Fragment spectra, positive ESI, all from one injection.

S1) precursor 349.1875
70.0655 100.0% [C4H8N+] | 86.0967 25.4% [C5H12N+] | 87.0999 5.2% | 98.0602 20.6% [C5H8NO+] | 109.0761 5.2% [C6H9N2+] | 126.0551 29.3% [C6H8NO2+] | 127.0869 17.1% [C6H11N2O+] | 132.1021 21.1% [C6H14NO2+] | 133.1058 5.2% | 137.0709 6.9% [C7H9N2O+] | 155.0818 34.6% [C7H11N2O2+ loss of C10H14N2O2] | 167.1183 17.0% [C9H15N2O+ loss of C8H10N2O3] | 171.0773 4.3% [C7H11N2O3+ loss of C10H14N2O] | 177.1024 12.8% [C10H13N2O+ loss of C7H12N2O3] | 195.1130 28.5% [C10H15N2O2+ loss of C7H10N2O2] | 199.0715 5.2% [C8H11N2O4+ loss of C9H14N2] | 224.1396 11.6% [C11H18N3O2+ loss of C6H7NO2] | 252.1345 52.0% [C12H18N3O3+ loss of C5H7NO] | 253.1371 4.6% | 349.1875 57.1% [C17H25N4O4+ precursor]
Annotation: Ion C17H25N4O4+, likely [M+H]+ of C17H24N4O4; structure open. Estimated probability 0.93. Retention 54 s.
Possible structures (probability): O=C1NCC(=O)N2CCCC2C(=O)N2CCCC2C(=O)N2CCCC12 as [M+H]+ (in silico) (14%) | O=C(O)C1CCCN1C(=O)CNC(=O)C1CCCN1C(=O)C1CCCN1 as [M+H-H2O]+ (in silico) (4%) | other (82%)

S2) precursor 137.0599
56.9653 6.0% | 67.0546 2.9% [C5H7+ loss of C3H2O2] | 79.0544 7.6% [C6H7+ loss of C2H2O2] | 81.0701 10.1% [C6H9+ loss of C2O2] | 91.0544 19.9% [C7H7+ loss of CH2O2] | 94.0414 2.3% [C6H6O+•] | 94.0651 3.2% | 95.0494 6.5% [C6H7O+ loss of C2H2O] | 96.0449 2.2% | 96.0809 2.0% | 96.9372 2.1% | 101.9404 1.6% | 108.0449 1.8% | 108.0814 1.7% | 109.0286 1.9% [C6H5O2+ loss of C2H4] | 109.0649 17.1% [C7H9O+ loss of CO] | 109.0764 3.3% | 110.0599 3.6% | 114.9711 10.3% | 119.0492 9.6% [C8H7O+ loss of H2O] | 122.0362 13.7% [C7H6O2+•] | 137.0598 100.0% [C8H9O2+ precursor]
Annotation: Ion formula C8H9O2+; adduct and structure open. Estimated probability 1.00. Retention 55 s.

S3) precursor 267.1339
56.0501 8.0% [C3H6N+] | 74.0604 100.0% [C3H8NO+ loss of C10H11NO3] | 120.0809 36.9% [C8H10N+ phenylalanine immonium] | 166.0865 54.3% [C9H12NO2+ (*NC(Cc1ccccc1)C(=O)O)] | 193.0173 5.9% | 221.1288 7.6% [C12H17N2O2+ loss of CH2O2] | 249.1241 4.4% [C13H17N2O3+ loss of H2O] | 267.1340 10.1% [C13H19N2O4+ precursor]
Annotation: H-Thr-Phe-OH, C13H18N2O4, [M+H]+, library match (level 2). SMILES CC(O)C(N)C(=O)NC(Cc1ccccc1)C(=O)O No standard was run, so an isomer is possible. Retention 55 s.

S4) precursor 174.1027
56.9654 1.4% | 62.9684 1.2% | 70.0654 11.5% [C4H8N+ loss of C6H4N2] | 84.9597 2.2% | 110.0598 2.3% | 133.0762 8.5% [C8H9N2+ loss of C2H3N] | 157.0764 3.5% [C10H9N2+ loss of NH3] | 174.1029 100.0% [C10H12N3+ precursor]
Annotation: Ion formula C10H12N3+; adduct and structure open. Estimated probability 0.99. Retention 62 s.

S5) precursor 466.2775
70.0655 96.3% [C4H8N+] | 98.0601 5.3% [C5H8NO+] | 112.0869 5.4% [C5H10N3+] | 116.0708 7.1% [C5H10NO2+] | 127.0868 6.0% [C6H11N2O+] | 185.1038 55.2% [C7H13N4O2+] | 193.1609 4.9% | 194.1289 30.2% [C10H16N3O+] | 195.1130 43.0% [C10H15N2O2+] | 205.8746 4.7% | 213.1236 38.7% [C10H17N2O3+] | 254.1613 100.0% [C11H20N5O2+] | 256.1363 4.6% | 263.1357 4.5% [C9H19N4O5+] | 284.0779 5.5% | 295.0336 4.9% | 369.2264 8.0% | 378.1994 5.1% | 466.2780 92.6% [C21H36N7O5+ precursor]
Annotation: Ion C21H36N7O5+, likely [M+H]+ of C21H35N7O5; structure open. Class: Polypeptides. Estimated probability 0.96. Retention 65 s.
Possible structures for C21H35N7O5 [M+H]+ (probability): N=C(N)NCCCC(NC(=O)C1CCCN1)C(=O)N1CCCC1C(=O)N1CCCC1C(=O)O (in silico) (19%) | N=C(N)NCCCC(N)C(=O)N1CCCC1C(=O)N1CCCC1C(=O)N1CCCC1C(=O)O (in silico) (3%) | other (78%)

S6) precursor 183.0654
71.0495 4.3% [C4H7O+ loss of C5H4O3] | 97.0286 13.9% [C5H5O2+ loss of C4H6O2] | 123.0442 17.3% [C7H7O2+ loss of C2H4O2] | 125.0235 55.9% [C6H5O3+ loss of C3H6O] | 137.0601 6.4% [C8H9O2+ loss of CH2O2] | 155.9749 5.2% | 165.0549 78.0% [C9H9O3+ loss of H2O] | 165.1027 9.0% | 165.1388 4.1% | 166.0585 5.0% | 183.0654 100.0% [C9H11O4+ precursor]
Annotation: Ion C9H11O4+, likely [M+H]+ of C9H10O4; structure open. Estimated probability 0.98. Retention 67 s.

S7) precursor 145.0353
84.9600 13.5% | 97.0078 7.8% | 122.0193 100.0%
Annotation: Unknown. Retention 69 s.

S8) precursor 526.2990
70.0655 84.0% [C4H8N+] | 84.0810 13.1% [C5H10N+] | 127.0868 5.8% [C6H11N2O+] | 129.1023 89.6% [C6H13N2O+] | 130.0502 7.5% [C5H8NO3+] | 147.0766 40.0% [C5H11N2O3+] | 155.0817 10.2% [C7H11N2O2+] | 186.1238 38.0% [C8H16N3O2+] | 227.1023 9.5% [C10H15N2O4+] | 244.1293 100.0% [C10H18N3O4+] | 283.1762 23.1% | 526.2990 25.3% [C23H40N7O7+ precursor]
Annotation: Ion formula C23H40N7O7+; adduct and structure open. Class: Polypeptides. Estimated probability 1.00. Retention 72 s.

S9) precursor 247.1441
60.0813 44.5% [C3H10N+ protonated trimethylamine] | 144.0810 6.0% [C10H10N+ loss of C4H9NO2] | 146.0603 39.3% [C9H8NO+ loss of C5H11NO] | 188.0706 100.0% [C11H10NO2+ loss of C3H9N] | 189.0731 4.4%
Annotation: Putatively Hypaphorine (C14H18N2O2, [M+H]+): C[N+](C)(C)C(Cc1c[nH]c2ccccc12)C(=O)[O-] A positional isomer or stereoisomer could give the same spectrum. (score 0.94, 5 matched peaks). Retention 75 s.

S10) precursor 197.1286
94.0650 6.1% [C6H8N+ loss of C4H9NO2] | 96.9734 6.1% | 98.0599 6.1% [C5H8NO+ loss of C5H9NO] | 109.0652 7.3% [C7H9O+ loss of C3H8N2O] | 110.1082 5.0% | 112.0758 7.9% [C6H10NO+ loss of C4H7NO] | 120.8801 5.6% | 123.0447 6.7% [C7H7O2+ loss of C3H10N2] | 123.0921 8.3% [C7H11N2+ loss of C3H6O2] | 125.0226 9.3% | 135.0919 13.0% [C8H11N2+ loss of C2H6O2] | 137.0601 11.1% [C8H9O2+ loss of C2H8N2] | 137.0709 14.2% [C7H9N2O+ loss of C3H8O] | 151.0762 10.5% [C9H11O2+ loss of CH6N2] | 151.0865 44.1% [C8H11N2O+ loss of C2H6O] | 156.9749 6.0% | 161.1078 39.3% [C10H13N2+ loss of 2 H2O] | 164.8438 6.1% | 174.9851 29.2% | 179.1178 100.0% [C10H15N2O+ loss of H2O] | 197.1291 78.5% [C10H17N2O2+ precursor]
Annotation: Ion formula C10H17N2O2+; adduct and structure open. Estimated probability 1.00. Retention 77 s.

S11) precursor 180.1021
56.0258 5.6% | 56.9653 10.2% | 63.9396 6.8% | 93.0698 8.6% [C7H9+ loss of C3H5NO2] | 97.0291 7.9% [C5H5O2+ loss of C5H9N] | 114.0142 6.9% | 120.0446 7.6% [C7H6NO+ loss of C3H8O] | 120.0811 100.0% [C8H10N+ loss of C2H4O2] | 121.0654 9.1% [C8H9O+ loss of C2H5NO] | 127.8659 7.2% | 151.0758 10.1% [C9H11O2+ loss of CH3N] | 162.0917 9.5% [C10H12NO+ loss of H2O] | 174.9850 70.2% | 180.1022 42.8% [C10H14NO2+ precursor]
Annotation: Ion C10H14NO2+, likely [M+H]+ of C10H13NO2; structure open. Estimated probability 0.95. Retention 79 s.
Possible structures for C10H13NO2 [M+H]+ (probability): Methyl l-phenylalaninate, COC(=O)C(N)Cc1ccccc1 (39%) | CC1Cc2c[nH]cc2C1CC(=O)O (3%) | other (58%)

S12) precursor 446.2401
70.0655 100.0% [C4H8N+] | 98.0600 25.9% [C5H8NO+] | 126.0553 42.0% [C6H8NO2+] | 127.0867 22.2% [C6H11N2O+] | 155.0816 27.7% [C7H11N2O2+] | 167.1185 18.3% [C9H15N2O+] | 177.1021 5.8% [C10H13N2O+] | 195.1126 45.0% [C10H15N2O2+] | 224.1398 20.0% [C11H18N3O2+] | 252.1345 40.3% [C12H18N3O3+ loss of C10H14N2O2] | 321.1935 6.7% [C16H25N4O3+ loss of C6H7NO2] | 349.1873 48.4% [C17H25N4O4+ loss of C5H7NO] | 349.3075 4.3% | 418.2439 7.4% [C21H32N5O4+ loss of CO] | 446.2393 79.6% [C22H32N5O5+ precursor]
Annotation: Ion C22H32N5O5+, likely [M+H]+ of C22H31N5O5; structure open. Class: Carboxylic acids and derivatives. Estimated probability 0.99. Retention 80 s.
Possible structures for C22H31N5O5 [M+H]+ (probability): O=C1NCC(=O)N2CCCC2C(=O)N2CCCC2C(=O)N2CCCC2C(=O)N2CCCC12 (in silico) (20%) | other (80%)

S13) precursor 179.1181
55.0185 3.1% [C3H3O+ loss of C7H12N2] | 56.8897 2.6% | 56.9652 4.0% | 91.0542 7.5% [C7H7+ loss of C3H8N2O] | 105.0699 5.6% [C8H9+ loss of C2H6N2O] | 109.0645 4.0% [C7H9O+ loss of C3H6N2] | 109.0763 3.2% [C6H9N2+ loss of C4H6O] | 110.0601 3.1% [C6H8NO+ loss of C4H7N] | 119.0496 6.9% [C8H7O+ loss of C2H8N2] | 120.0448 5.3% [C7H6NO+ loss of C3H9N] | 120.0809 23.9% [C8H10N+ loss of C2H5NO] | 133.0761 3.8% [C8H9N2+ loss of C2H6O] | 134.0597 4.4% [C8H8NO+ loss of C2H7N] | 137.0599 6.1% | 150.0905 3.8% | 151.0754 4.6% | 155.9744 4.4% | 161.0603 4.6% | 161.1080 26.4% [C10H13N2+ loss of H2O] | 174.9849 20.5% | 179.1178 100.0% [C10H15N2O+ precursor]
Annotation: Ion formula C10H15N2O+; adduct and structure open. Estimated probability 1.00. Retention 82 s.

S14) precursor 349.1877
70.0655 100.0% [C4H8N+] | 98.0604 12.4% [C5H8NO+] | 103.0862 4.4% [C4H11N2O+] | 116.1476 4.9% | 126.0553 19.1% [C6H8NO2+] | 127.0870 4.8% [C6H11N2O+] | 155.0821 23.5% [C7H11N2O2+ loss of C10H14N2O2] | 167.1182 9.5% [C9H15N2O+ loss of C8H10N2O3] | 195.1131 24.8% [C10H15N2O2+ loss of C7H10N2O2] | 236.2733 7.1% | 252.1345 31.4% [C12H18N3O3+ loss of C5H7NO] | 265.0408 5.5% | 269.1004 9.8% | 349.1846 38.6% [C17H25N4O4+ precursor]
Annotation: Ion C17H25N4O4+, likely [M+H]+ of C17H24N4O4; structure open. Estimated probability 0.93. Retention 84 s.
Possible structures (probability): O=C1NCC(=O)N2CCCC2C(=O)N2CCCC2C(=O)N2CCCC12 as [M+H]+ (in silico) (14%) | O=C(O)C1CCCN1C(=O)CNC(=O)C1CCCN1C(=O)C1CCCN1 as [M+H-H2O]+ (in silico) (4%) | other (82%)

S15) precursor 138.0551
96.0445 73.1% [C5H6NO+ loss of C2H2O] | 114.9711 4.4% | 115.9702 4.6% | 124.0394 100.0% [C6H6NO2+ loss of CH2] | 125.0429 4.3% | 138.0550 39.2% [C7H8NO2+ precursor]
Annotation: Ion formula C7H8NO2+; adduct and structure open. Estimated probability 1.00. Retention 87 s.

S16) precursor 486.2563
70.0655 72.2% [C4H8N+] | 84.0446 17.4% [C4H6NO+] | 102.0551 13.9% [C4H8NO2+] | 127.0868 6.7% [C6H11N2O+] | 129.0660 31.5% [C5H9N2O2+] | 147.0766 7.7% [C5H11N2O3+] | 155.0817 6.3% [C7H11N2O2+] | 229.1550 100.0% [C11H21N2O3+] | 230.1584 4.9% | 240.0983 10.5% [C10H14N3O4+] | 258.1088 7.1% [C10H16N3O5+]
Annotation: Ion formula C21H36N5O8+; adduct and structure open. Estimated probability 1.00. Retention 92 s.

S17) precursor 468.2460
70.0655 83.5% [C4H8N+] | 84.0445 16.3% [C4H6NO+] | 129.0661 14.3% [C5H9N2O2+] | 229.1548 100.0% [C11H21N2O3+]
Annotation: Ion formula C21H34N5O7+; adduct and structure open. Estimated probability 0.99. Retention 96 s.

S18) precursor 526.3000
70.0655 100.0% [C4H8N+] | 73.0753 5.6% [C3H9N2+] | 84.0809 10.1% [C5H10N+] | 127.0865 6.7% [C6H11N2O+] | 129.1022 73.1% [C6H13N2O+] | 147.0766 38.6% [C5H11N2O3+] | 157.9903 6.2% | 186.1244 41.8% [C8H16N3O2+] | 244.1293 89.0% [C10H18N3O4+] | 283.1762 12.6% | 426.3967 7.3% | 475.5085 7.8% | 526.2998 23.1% [C23H40N7O7+ precursor]
Annotation: Ion C23H40N7O7+, likely [M+H]+ of C23H39N7O7; structure open. Class: Polypeptides. Estimated probability 1.00. Retention 102 s.
Possible structures for C23H39N7O7 [M+H]+ (probability): NCCCCC(NC(=O)CNC(=O)C1CCCN1)C(=O)N1CCCC1C(=O)NC(CCC(N)=O)C(=O)O (in silico) (17%) | NCCCCC(NC(=O)C1CCCN1C(=O)CN)C(=O)N1CCCC1C(=O)NC(CCC(N)=O)C(=O)O (in silico) (3%) | other (80%)

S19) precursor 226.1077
62.0668 5.1% | 70.0655 9.6% [C4H8N+ loss of C7H8O4] | 86.0965 13.7% [C5H12N+ loss of C6H4O4] | 124.0397 100.0% [C6H6NO2+ loss of C5H10O2] | 208.0962 9.9% [C11H14NO3+ loss of H2O] | 226.1069 15.1% [C11H16NO4+ precursor]
Annotation: Ion C11H16NO4+, likely [M+H]+ of C11H15NO4; structure open. Estimated probability 0.81. Retention 106 s.

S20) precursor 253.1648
59.0496 15.5% [C3H7O+ loss of C8H18O5] | 84.9598 4.1% | 89.0598 100.0% [C4H9O2+ loss of C7H16O4] | 107.0707 4.7% [C4H11O3+ loss of C7H14O3] | 133.0861 37.0% [C6H13O3+ loss of C5H12O3] | 151.0974 4.5% [C6H15O4+ loss of C5H10O2] | 195.1237 25.2% [C8H19O5+ loss of C3H6O]
Annotation: Ion C11H25O6+, likely [M+H]+ of C11H24O6; structure open. Estimated probability 0.99. Retention 107 s.
Possible structures for C11H24O6 [M+H]+ (probability): CC(CO)OCCOCCOCCOCCO (in silico) (11%) | other (89%)

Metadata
Source: Homo sapiens
MS platform: Q Exactive
Study design: Untargeted LC-MS/MS of saliva from adults with a range of depressive symptoms, lean to obese, to link the oral microbiome and metabolome with obesity, depressive symptoms and inflammation. Saliva was collected at five times across one day. Water blanks and standard mixes were run alongside.
Time: 12:00 h
Material: saliva
Extract: 80% methanol
Dataset: SEED - Saliva Dataset
